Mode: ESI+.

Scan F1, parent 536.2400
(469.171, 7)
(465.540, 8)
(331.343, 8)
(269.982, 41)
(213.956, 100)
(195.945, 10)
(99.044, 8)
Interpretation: No annotation. tR 408 s.

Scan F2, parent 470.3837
(470.383, 52) [C27H52NO5+ (precursor)]
(373.346, 4)
(155.011, 4)
(145.050, 5) [C6H9O4+]
(85.028, 100) [C4H5O2+]
(69.070, 2)
(60.081, 13) [C3H10N+]
Interpretation: [M+H]+ of CAR 20:1;O, C27H51NO5 (rule-based lipid annotation). tR 409 s.

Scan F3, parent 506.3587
(506.360, 82) [C26H53NO6P+ (precursor)]
(447.285, 10) [C23H44O6P+ (loss of C3H9N)]
(357.911, 2)
(311.293, 4)
(260.911, 2)
(184.072, 5) [C5H15NO4P+]
(163.015, 28) [C5H8O4P+]
(125.000, 19) [C2H6O4P+]
(107.112, 2)
(86.096, 100) [C5H12N+]
(85.101, 5) [C6H13+]
(71.086, 4) [C5H11+]
(71.073, 4)
(57.070, 10) [C4H9+]
Interpretation: The ion is C26H53NO6P+. Class: Glycerophospholipids. Estimated probability 1.00. tR 410 s.

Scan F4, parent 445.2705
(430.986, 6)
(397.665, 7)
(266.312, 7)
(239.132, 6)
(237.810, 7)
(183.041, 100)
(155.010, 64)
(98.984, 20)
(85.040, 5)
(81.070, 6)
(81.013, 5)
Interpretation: No annotation. tR 415 s.

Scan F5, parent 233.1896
(233.190, 100) [C16H25O+ (precursor)]
(217.159, 10) [C15H21O+ (loss of CH4)]
(212.920, 1)
(194.910, 1)
(176.938, 1)
(133.065, 10) [C9H9O+]
(128.928, 1)
(118.951, 1)
(84.959, 4)
(83.049, 3) [C5H7O+]
(58.005, 1)
(57.070, 5) [C4H9+]
(55.055, 1) [C4H7+]
Interpretation: Likely formula C16H24O ([M+H]+, ion C16H25O+). Estimated probability 0.94. tR 415 s.
Candidates for C16H24O [M+H]+, with the chance of each: 48% p-Octylacetophenone, CCCCCCCCc1ccc(C(C)=O)cc1 | 52% none of these

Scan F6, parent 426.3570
(426.357, 36) [C25H48NO4+ (precursor)]
(367.284, 2)
(144.102, 3)
(135.117, 1)
(121.101, 1)
(97.101, 1)
(95.085, 2)
(86.032, 2)
(85.028, 100) [C4H5O2+]
(83.086, 1)
(81.070, 1)
(71.086, 1)
(69.070, 1)
(60.081, 12) [C3H10N+]
(57.070, 1)
(57.034, 1)
Interpretation: The ion is C25H48NO4+. Class: Fatty Acyls. Estimated probability 1.00. tR 416 s.

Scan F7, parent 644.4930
(459.280, 10) [C20H43O11+]
(221.138, 2)
(177.112, 19) [C8H17O4+]
(133.086, 67) [C6H13O3+]
(131.070, 2)
(89.060, 100) [C4H9O2+]
(87.044, 8) [C4H7O2+]
(73.065, 1)
Interpretation: Likely formula C32H66O11 ([M+NH4]+, ion C32H70NO11+). Class: Organooxygen compounds. Estimated probability 0.90. tR 416 s.
Candidates for C32H66O11 [M+NH4]+, with the chance of each: 37% CCCCCCCCCCCCOCCOCCOCCOCCOCCOCCOCCOCCOCCOCCO | 6% CC(C)CC(C)CC(CC(C)C)OCCOCCOCCOCCOCCOCCOCCOCCOCCOCCO | 4% CCCCCCCCCCC(C)OCCOCCOCCOCCOCCOCCOCCOCCOCCOCCO (in silico) | 53% none of these

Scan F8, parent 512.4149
(328.203, 2)
(327.201, 30) [C14H31O8+]
(283.174, 3)
(239.148, 3)
(221.138, 2)
(177.112, 18) [C8H17O4+]
(134.089, 2)
(133.086, 69) [C6H13O3+]
(107.070, 2)
(90.063, 2)
(89.060, 100) [C4H9O2+]
(87.044, 3)
(71.086, 1)
Interpretation: Likely formula C26H54O8 ([M+NH4]+, ion C26H58NO8+). Class: Organooxygen compounds. Estimated probability 0.96. tR 418 s.
Candidates for C26H54O8 [M+NH4]+, with the chance of each: 30% Dodecylheptaglycol, CCCCCCCCCCCCOCCOCCOCCOCCOCCOCCOCCO | 5% CCCCCCCCCCC(C)OCCOCCOCCOCCOCCOCCOCCO (in silico) | 65% none of these

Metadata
Species: Mus musculus
Acquired on: Q Exactive
Preparation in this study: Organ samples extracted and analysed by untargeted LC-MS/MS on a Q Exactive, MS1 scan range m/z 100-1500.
Material: blood
Sex: female
Dataset: ABX 3D Mouse Plates 22-28
